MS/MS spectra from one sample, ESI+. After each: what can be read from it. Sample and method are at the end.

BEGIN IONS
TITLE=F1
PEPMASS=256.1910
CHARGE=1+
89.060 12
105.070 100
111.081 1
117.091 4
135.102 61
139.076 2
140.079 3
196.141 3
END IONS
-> Likely formula C14H22O3 ([M+NH4]+, ion C14H26NO3+). Likely class: Benzene and substituted derivatives. (p = 0.93). It comes off at 553 s.
Chance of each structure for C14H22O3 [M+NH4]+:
- 15% CCOCCOCCOC(C)c1ccccc1 (in silico)
- 85% something else
Fragment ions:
- m/z 105.070 C8H9+
- m/z 117.091 C6H13O2+
- m/z 135.102 C6H15O3+

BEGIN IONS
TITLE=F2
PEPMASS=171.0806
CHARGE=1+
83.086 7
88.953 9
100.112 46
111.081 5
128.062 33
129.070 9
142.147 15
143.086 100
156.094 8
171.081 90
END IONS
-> Composition C12H11O+; not identified further. (p = 1.00). It comes off at 543 s.
Fragment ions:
- m/z 128.062 C10H8+•
- m/z 129.070 C10H9+ loss of C2H2O
- m/z 143.086 C11H11+ loss of CO
- m/z 171.081 C12H11O+ (precursor)

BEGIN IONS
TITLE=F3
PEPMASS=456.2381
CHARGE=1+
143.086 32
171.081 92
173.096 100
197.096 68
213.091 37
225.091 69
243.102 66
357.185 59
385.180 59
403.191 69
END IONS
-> Likely formula C26H30O6 ([M+NH4]+, ion C26H34NO6+). (p = 0.97). It comes off at 580 s.
Fragment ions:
- m/z 143.086 C11H11+
- m/z 171.081 C12H11O+
- m/z 173.096 C12H13O+
- m/z 197.096 C14H13O+
- m/z 213.091 C14H13O2+
- m/z 225.091 C15H13O2+
- m/z 243.102 C15H15O3+
- m/z 357.185 C25H25O2+ loss of CH9NO4
- m/z 385.180 C26H25O3+ loss of H9NO3
- m/z 403.191 C26H27O4+ loss of 2 H2O + NH3

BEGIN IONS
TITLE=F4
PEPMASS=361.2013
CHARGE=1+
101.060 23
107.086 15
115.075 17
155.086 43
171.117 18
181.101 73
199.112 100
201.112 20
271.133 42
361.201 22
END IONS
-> Composition C21H29O5+; not identified further. (p = 1.00). It comes off at 558 s.
Fragment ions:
- m/z 101.060 C5H9O2+
- m/z 107.086 C8H11+
- m/z 115.075 C6H11O2+
- m/z 155.086 C12H11+
- m/z 171.117 C13H15+
- m/z 181.101 C14H13+
- m/z 199.112 C14H15O+
- m/z 201.112 C10H17O4+
- m/z 271.133 C17H19O3+ loss of C4H10O2
- m/z 361.201 C21H29O5+ (precursor)

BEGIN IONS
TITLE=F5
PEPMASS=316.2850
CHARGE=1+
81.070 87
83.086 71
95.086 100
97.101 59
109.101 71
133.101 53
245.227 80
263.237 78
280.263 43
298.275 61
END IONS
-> Composition C18H38NO3+; not identified further. (p = 1.00). It comes off at 569 s.
Fragment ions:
- m/z 81.070 C6H9+
- m/z 83.086 C6H11+
- m/z 95.086 C7H11+
- m/z 97.101 C7H13+
- m/z 109.101 C8H13+
- m/z 133.101 C10H13+
- m/z 245.227 C18H29+ loss of H9NO3
- m/z 263.237 C18H31O+ loss of 2 H2O + NH3
- m/z 280.263 C18H34NO+ loss of 2 H2O
- m/z 298.275 C18H36NO2+ loss of H2O

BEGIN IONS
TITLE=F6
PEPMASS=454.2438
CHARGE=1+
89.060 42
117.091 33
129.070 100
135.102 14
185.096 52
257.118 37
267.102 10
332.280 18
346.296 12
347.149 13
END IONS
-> Likely formula C23H32O8 ([M+NH4]+, ion C23H36NO8+). (p = 0.96). It comes off at 539 s.
Fragment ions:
- m/z 89.060 C4H9O2+
- m/z 117.091 C6H13O2+
- m/z 129.070 C10H9+
- m/z 135.102 C6H15O3+
- m/z 185.096 C13H13O+

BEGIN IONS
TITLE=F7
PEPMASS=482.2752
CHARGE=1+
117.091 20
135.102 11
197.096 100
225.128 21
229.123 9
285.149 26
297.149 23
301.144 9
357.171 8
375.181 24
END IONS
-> Likely formula C25H36O8 ([M+NH4]+, ion C25H40NO8+). (p = 0.97). It comes off at 552 s.
Fragment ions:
- m/z 117.091 C6H13O2+
- m/z 135.102 C6H15O3+
- m/z 197.096 C14H13O+
- m/z 225.128 C16H17O+
- m/z 229.123 C15H17O2+

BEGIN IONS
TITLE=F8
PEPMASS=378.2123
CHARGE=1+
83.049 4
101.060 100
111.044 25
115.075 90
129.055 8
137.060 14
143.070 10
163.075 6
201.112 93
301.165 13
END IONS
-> Likely formula C17H28O8 ([M+NH4]+, ion C17H32NO8+). (p = 0.90). It comes off at 557 s.
Fragment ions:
- m/z 83.049 C5H7O+
- m/z 101.060 C5H9O2+
- m/z 111.044 C6H7O2+
- m/z 115.075 C6H11O2+
- m/z 129.055 C6H9O3+
- m/z 137.060 C8H9O2+
- m/z 143.070 C7H11O3+
- m/z 163.075 C10H11O2+
- m/z 201.112 C10H17O4+
- m/z 301.165 C15H25O6+ loss of C2H7NO2

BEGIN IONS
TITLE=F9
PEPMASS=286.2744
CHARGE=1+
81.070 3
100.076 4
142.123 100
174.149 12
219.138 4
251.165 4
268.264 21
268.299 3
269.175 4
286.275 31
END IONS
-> Composition C17H36NO2+; not identified further. (p = 0.99). It comes off at 561 s.
Fragment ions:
- m/z 142.123 C8H16NO+
- m/z 174.149 C9H20NO2+
- m/z 268.264 C17H34NO+ loss of H2O
- m/z 286.275 C17H36NO2+ (precursor)

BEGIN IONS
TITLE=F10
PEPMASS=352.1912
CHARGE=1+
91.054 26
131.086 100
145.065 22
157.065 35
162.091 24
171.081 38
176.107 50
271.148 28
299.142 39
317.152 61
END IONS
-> Composition C22H26NO3+; not identified further. (p = 0.98). It comes off at 548 s.
Fragment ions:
- m/z 91.054 C7H7+
- m/z 131.086 C10H11+
- m/z 145.065 C10H9O+
- m/z 157.065 C11H9O+
- m/z 162.091 C10H12NO+
- m/z 171.081 C12H11O+
- m/z 176.107 C11H14NO+
- m/z 271.148 C21H19+ loss of CH7NO3
- m/z 299.142 C22H19O+ loss of 2 H2O + NH3

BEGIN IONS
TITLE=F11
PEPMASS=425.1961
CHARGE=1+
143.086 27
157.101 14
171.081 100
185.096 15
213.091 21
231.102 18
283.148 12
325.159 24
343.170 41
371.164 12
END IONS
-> Composition C25H29O6+; not identified further. (p = 0.99). It comes off at 556 s.
Fragment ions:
- m/z 143.086 C11H11+
- m/z 157.101 C12H13+
- m/z 171.081 C12H11O+
- m/z 185.096 C13H13O+
- m/z 213.091 C14H13O2+
- m/z 231.102 C14H15O3+
- m/z 283.148 C22H19+
- m/z 325.159 C24H21O+
- m/z 343.170 C24H23O2+ loss of CH6O4
- m/z 371.164 C25H23O3+ loss of 3 H2O

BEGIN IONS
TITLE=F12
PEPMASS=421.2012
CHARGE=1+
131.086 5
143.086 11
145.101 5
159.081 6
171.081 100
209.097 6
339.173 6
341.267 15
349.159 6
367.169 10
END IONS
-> Composition C26H29O5+; not identified further. (p = 1.00). It comes off at 538 s.
Fragment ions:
- m/z 131.086 C10H11+
- m/z 143.086 C11H11+
- m/z 145.101 C11H13+
- m/z 159.081 C11H11O+
- m/z 171.081 C12H11O+
- m/z 209.097 C15H13O+
- m/z 349.159 C26H21O+ loss of H8O4
- m/z 367.169 C26H23O2+ loss of 3 H2O

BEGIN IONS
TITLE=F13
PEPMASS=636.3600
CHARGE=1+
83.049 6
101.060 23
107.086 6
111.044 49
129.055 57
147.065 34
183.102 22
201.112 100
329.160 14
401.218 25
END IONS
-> Likely formula C30H50O13 ([M+NH4]+, ion C30H54NO13+). (p = 0.93). It comes off at 563 s.
Chance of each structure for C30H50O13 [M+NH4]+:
- 19% O=C(O)CCCCC(=O)OCCCCOC(=O)CCCCC(=O)OCCCCOC(=O)CCCCC(=O)OCCCCO (in silico)
- 81% something else
Fragment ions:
- m/z 83.049 C5H7O+
- m/z 101.060 C5H9O2+
- m/z 107.086 C8H11+
- m/z 111.044 C6H7O2+
- m/z 129.055 C6H9O3+
- m/z 147.065 C6H11O4+
- m/z 183.102 C10H15O3+
- m/z 201.112 C10H17O4+
- m/z 329.160 C16H25O7+
- m/z 401.218 C20H33O8+

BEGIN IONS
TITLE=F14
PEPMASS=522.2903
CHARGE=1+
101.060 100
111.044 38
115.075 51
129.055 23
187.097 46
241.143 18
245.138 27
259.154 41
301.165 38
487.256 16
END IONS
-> Likely formula C24H40O11 ([M+NH4]+, ion C24H44NO11+). (p = 0.91). It comes off at 564 s.
Fragment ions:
- m/z 101.060 C5H9O2+
- m/z 111.044 C6H7O2+
- m/z 115.075 C6H11O2+
- m/z 129.055 C6H9O3+
- m/z 187.097 C9H15O4+
- m/z 241.143 C13H21O4+
- m/z 245.138 C12H21O5+
- m/z 259.154 C13H23O5+
- m/z 301.165 C15H25O6+

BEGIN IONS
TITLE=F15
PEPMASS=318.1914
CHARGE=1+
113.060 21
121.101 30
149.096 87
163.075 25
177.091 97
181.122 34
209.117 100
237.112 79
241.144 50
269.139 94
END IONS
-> Likely formula C15H24O6 ([M+NH4]+, ion C15H28NO6+). (p = 1.00). It comes off at 574 s.
Fragment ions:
- m/z 113.060 C6H9O2+
- m/z 121.101 C9H13+
- m/z 149.096 C10H13O+
- m/z 163.075 C10H11O2+
- m/z 181.122 C11H17O2+
- m/z 209.117 C12H17O3+
- m/z 237.112 C13H17O4+ loss of C2H11NO2
- m/z 241.144 C13H21O4+ loss of C2H7NO2
- m/z 269.139 C14H21O5+ loss of CH7NO

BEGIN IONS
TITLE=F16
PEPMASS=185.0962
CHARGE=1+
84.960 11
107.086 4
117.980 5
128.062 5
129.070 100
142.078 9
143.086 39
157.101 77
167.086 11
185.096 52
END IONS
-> Composition C13H13O+; not identified further. (p = 1.00). It comes off at 538 s.
Fragment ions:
- m/z 129.070 C10H9+ loss of C3H4O
- m/z 143.086 C11H11+ loss of C2H2O
- m/z 157.101 C12H13+ loss of CO
- m/z 167.086 C13H11+ loss of H2O
- m/z 185.096 C13H13O+ (precursor)

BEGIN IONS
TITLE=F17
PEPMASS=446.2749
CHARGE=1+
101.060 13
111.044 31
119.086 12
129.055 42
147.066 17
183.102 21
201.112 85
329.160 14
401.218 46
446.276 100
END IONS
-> Composition C22H40NO8+; not identified further. May be an in-source fragment. (p = 0.91). It comes off at 577 s.
Fragment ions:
- m/z 101.060 C5H9O2+
- m/z 111.044 C6H7O2+
- m/z 119.086 C9H11+
- m/z 129.055 C6H9O3+
- m/z 147.066 C6H11O4+
- m/z 183.102 C10H15O3+
- m/z 201.112 C10H17O4+
- m/z 329.160 C16H25O7+
- m/z 401.218 C20H33O8+ loss of C2H7N
- m/z 446.276 C22H40NO8+ (precursor)

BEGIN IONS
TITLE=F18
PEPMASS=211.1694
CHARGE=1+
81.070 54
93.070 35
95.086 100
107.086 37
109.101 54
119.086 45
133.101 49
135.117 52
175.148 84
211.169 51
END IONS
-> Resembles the [M+H-H2O]+ spectrum of 3-hydroxylauric acid (CCCCCCCCCC(O)CC(=O)O, m/z 199.1693); the precursor differs by +C. That gives C13H23O2+. The link is tentative. It comes off at 565 s.
Fragment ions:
- m/z 81.070 C6H9+
- m/z 93.070 C7H9+
- m/z 95.086 C7H11+
- m/z 107.086 C8H11+
- m/z 109.101 C8H13+
- m/z 133.101 C10H13+ loss of C3H10O2
- m/z 135.117 C10H15+ loss of C3H8O2
- m/z 175.148 C13H19+ loss of 2 H2O
- m/z 211.169 C13H23O2+ (precursor)

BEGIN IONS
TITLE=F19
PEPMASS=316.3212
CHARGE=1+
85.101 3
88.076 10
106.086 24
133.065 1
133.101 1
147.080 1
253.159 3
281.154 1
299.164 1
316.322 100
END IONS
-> Composition C19H42NO2+; not identified further. (p = 1.00). It comes off at 574 s.
Fragment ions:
- m/z 85.101 C6H13+
- m/z 316.322 C19H42NO2+ (precursor)

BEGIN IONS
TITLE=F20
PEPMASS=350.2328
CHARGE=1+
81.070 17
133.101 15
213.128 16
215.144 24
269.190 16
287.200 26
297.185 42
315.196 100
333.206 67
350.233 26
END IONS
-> Likely formula C20H28O4 ([M+NH4]+, ion C20H32NO4+). (p = 0.98). It comes off at 578 s.
Fragment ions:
- m/z 81.070 C6H9+
- m/z 133.101 C10H13+
- m/z 215.144 C15H19O+
- m/z 269.190 C19H25O+ loss of CH7NO3
- m/z 287.200 C19H27O2+ loss of CH5NO2
- m/z 297.185 C20H25O2+ loss of 2 H2O + NH3
- m/z 315.196 C20H27O3+ loss of H2O + NH3
- m/z 333.206 C20H29O4+ loss of NH3
- m/z 350.233 C20H32NO4+ (precursor)

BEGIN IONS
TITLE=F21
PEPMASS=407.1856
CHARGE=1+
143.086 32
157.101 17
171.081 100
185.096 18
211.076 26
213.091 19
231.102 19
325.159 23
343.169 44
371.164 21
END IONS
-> Composition C25H27O5+; not identified further. (p = 1.00). It comes off at 547 s.
Fragment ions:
- m/z 143.086 C11H11+
- m/z 157.101 C12H13+
- m/z 171.081 C12H11O+
- m/z 185.096 C13H13O+
- m/z 211.076 C14H11O2+
- m/z 213.091 C14H13O2+
- m/z 231.102 C14H15O3+
- m/z 325.159 C24H21O+ loss of CH6O4
- m/z 343.169 C24H23O2+ loss of CH2O2 + H2O
- m/z 371.164 C25H23O3+ loss of 2 H2O

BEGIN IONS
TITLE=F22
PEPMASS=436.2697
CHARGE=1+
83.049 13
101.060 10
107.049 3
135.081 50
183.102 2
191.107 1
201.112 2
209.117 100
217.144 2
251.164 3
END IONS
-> Composition C24H38NO6+; not identified further. (p = 1.00). It comes off at 542 s.
Fragment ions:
- m/z 83.049 C5H7O+
- m/z 101.060 C5H9O2+
- m/z 135.081 C9H11O+
- m/z 209.117 C12H17O3+

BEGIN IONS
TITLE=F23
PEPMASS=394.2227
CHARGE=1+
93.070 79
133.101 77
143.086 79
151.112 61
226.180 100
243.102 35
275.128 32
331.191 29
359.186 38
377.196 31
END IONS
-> Composition C21H32NO6+; not identified further. (p = 1.00). It comes off at 551 s.
Fragment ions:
- m/z 93.070 C7H9+
- m/z 133.101 C10H13+
- m/z 143.086 C11H11+
- m/z 151.112 C10H15O+
- m/z 226.180 C13H24NO2+
- m/z 275.128 C16H19O4+
- m/z 331.191 C20H27O4+ loss of CH5NO2
- m/z 359.186 C21H27O5+ loss of H2O + NH3
- m/z 377.196 C21H29O6+ loss of NH3

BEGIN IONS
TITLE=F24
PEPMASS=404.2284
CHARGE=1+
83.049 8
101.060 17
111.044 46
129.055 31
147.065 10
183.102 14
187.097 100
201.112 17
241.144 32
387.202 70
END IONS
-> Likely formula C19H30O8 ([M+NH4]+, ion C19H34NO8+). (p = 1.00). It comes off at 573 s.
Fragment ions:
- m/z 83.049 C5H7O+
- m/z 101.060 C5H9O2+
- m/z 111.044 C6H7O2+
- m/z 129.055 C6H9O3+
- m/z 147.065 C6H11O4+
- m/z 183.102 C10H15O3+
- m/z 187.097 C9H15O4+
- m/z 201.112 C10H17O4+
- m/z 241.144 C13H21O4+
- m/z 387.202 C19H31O8+ loss of NH3

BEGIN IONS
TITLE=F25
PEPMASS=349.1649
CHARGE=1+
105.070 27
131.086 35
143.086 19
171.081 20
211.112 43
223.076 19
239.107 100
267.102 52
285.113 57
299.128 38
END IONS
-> Likely formula C19H24O6 ([M+H]+, ion C19H25O6+). (p = 0.91). It comes off at 574 s.
Chance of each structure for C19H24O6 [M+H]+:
- 15% COC(=O)C1=C2CCCCC#CCCCCC2(O)C(C(=O)OC)C1=O
- 5% Wortmannine A, COCC1OC(=O)CC2C(=O)C3=C(C(O)CC4(C)C(=O)CCC34)C12C
- 4% CCc1ccc(C2C(C(=O)OC)C(=O)CC(C)(O)C2C(=O)OC)cc1
- 4% COC(=O)C1C2C3(CCC(O)C2(C)C(=O)O3)C2CCC3CC12CC3=O
- 72% something else
Fragment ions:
- m/z 105.070 C8H9+
- m/z 131.086 C10H11+
- m/z 143.086 C11H11+
- m/z 171.081 C12H11O+
- m/z 211.112 C15H15O+
- m/z 239.107 C16H15O2+
- m/z 267.102 C17H15O3+ loss of C2H10O3
- m/z 285.113 C17H17O4+ loss of C2H8O2
- m/z 299.128 C18H19O4+ loss of CH6O2

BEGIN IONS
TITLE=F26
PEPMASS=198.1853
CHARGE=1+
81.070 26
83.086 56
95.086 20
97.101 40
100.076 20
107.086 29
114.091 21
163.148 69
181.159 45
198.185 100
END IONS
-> Composition C12H24NO+; not identified further. (p = 1.00). It comes off at 553 s.
Fragment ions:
- m/z 81.070 C6H9+
- m/z 83.086 C6H11+
- m/z 95.086 C7H11+
- m/z 97.101 C7H13+
- m/z 100.076 C5H10NO+ loss of C7H14
- m/z 107.086 C8H11+ loss of C4H13NO
- m/z 114.091 C6H12NO+ loss of C6H12
- m/z 163.148 C12H19+ loss of H2O + NH3
- m/z 181.159 C12H21O+ loss of NH3
- m/z 198.185 C12H24NO+ (precursor)

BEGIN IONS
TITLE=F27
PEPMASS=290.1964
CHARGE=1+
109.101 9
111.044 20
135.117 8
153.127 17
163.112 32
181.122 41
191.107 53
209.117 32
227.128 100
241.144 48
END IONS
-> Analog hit: 4-Oxododecanedioic acid | O=C(O)CCCCCCCC(=O)CCC(=O)O | [M+NH4]+ | delta +28.0313 | +C2H4. So [M+NH4]+ of C14H24O5. The scaffold is a hypothesis. It comes off at 557 s.
Fragment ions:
- m/z 109.101 C8H13+
- m/z 111.044 C6H7O2+
- m/z 135.117 C10H15+
- m/z 153.127 C10H17O+
- m/z 163.112 C11H15O+
- m/z 181.122 C11H17O2+
- m/z 191.107 C12H15O2+ loss of C2H13NO3
- m/z 209.117 C12H17O3+ loss of C2H11NO2
- m/z 227.128 C12H19O4+ loss of C2H9NO

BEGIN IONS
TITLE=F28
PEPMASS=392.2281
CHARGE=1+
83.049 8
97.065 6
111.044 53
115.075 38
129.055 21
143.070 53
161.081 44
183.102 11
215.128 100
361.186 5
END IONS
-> Likely formula C18H30O8 ([M+NH4]+, ion C18H34NO8+). (p = 1.00). It comes off at 573 s.
Chance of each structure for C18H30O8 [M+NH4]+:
- 27% COC(=O)CCCCC(=O)OCCCCOC(=O)CCCCC(=O)OC
- 73% something else
Fragment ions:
- m/z 83.049 C5H7O+
- m/z 97.065 C6H9O+
- m/z 111.044 C6H7O2+
- m/z 115.075 C6H11O2+
- m/z 129.055 C6H9O3+
- m/z 143.070 C7H11O3+
- m/z 161.081 C7H13O4+
- m/z 183.102 C10H15O3+
- m/z 215.128 C11H19O4+
- m/z 361.186 C17H29O8+ loss of CH5N

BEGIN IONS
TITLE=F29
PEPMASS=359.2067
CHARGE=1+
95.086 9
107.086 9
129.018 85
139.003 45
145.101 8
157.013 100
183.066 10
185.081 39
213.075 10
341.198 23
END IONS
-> Likely formula C18H30O7 ([M+H]+, ion C18H31O7+). (p = 0.90). It comes off at 571 s.
Fragment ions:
- m/z 95.086 C7H11+
- m/z 107.086 C8H11+
- m/z 129.018 C5H5O4+
- m/z 145.101 C11H13+
- m/z 157.013 C6H5O5+
- m/z 183.066 C9H11O4+
- m/z 185.081 C9H13O4+
- m/z 213.075 C10H13O5+

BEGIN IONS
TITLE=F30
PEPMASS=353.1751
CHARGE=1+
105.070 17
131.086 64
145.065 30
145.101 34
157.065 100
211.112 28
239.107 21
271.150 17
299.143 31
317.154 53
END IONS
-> Likely formula C22H24O4 ([M+H]+, ion C22H25O4+). (p = 0.94). It comes off at 579 s.
Fragment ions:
- m/z 105.070 C8H9+
- m/z 131.086 C10H11+
- m/z 145.065 C10H9O+
- m/z 145.101 C11H13+
- m/z 157.065 C11H9O+
- m/z 211.112 C15H15O+
- m/z 239.107 C16H15O2+
- m/z 299.143 C22H19O+ loss of 3 H2O
- m/z 317.154 C22H21O2+ loss of 2 H2O

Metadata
Source given for the study: environmental samples
Instrument: Q Exactive
Study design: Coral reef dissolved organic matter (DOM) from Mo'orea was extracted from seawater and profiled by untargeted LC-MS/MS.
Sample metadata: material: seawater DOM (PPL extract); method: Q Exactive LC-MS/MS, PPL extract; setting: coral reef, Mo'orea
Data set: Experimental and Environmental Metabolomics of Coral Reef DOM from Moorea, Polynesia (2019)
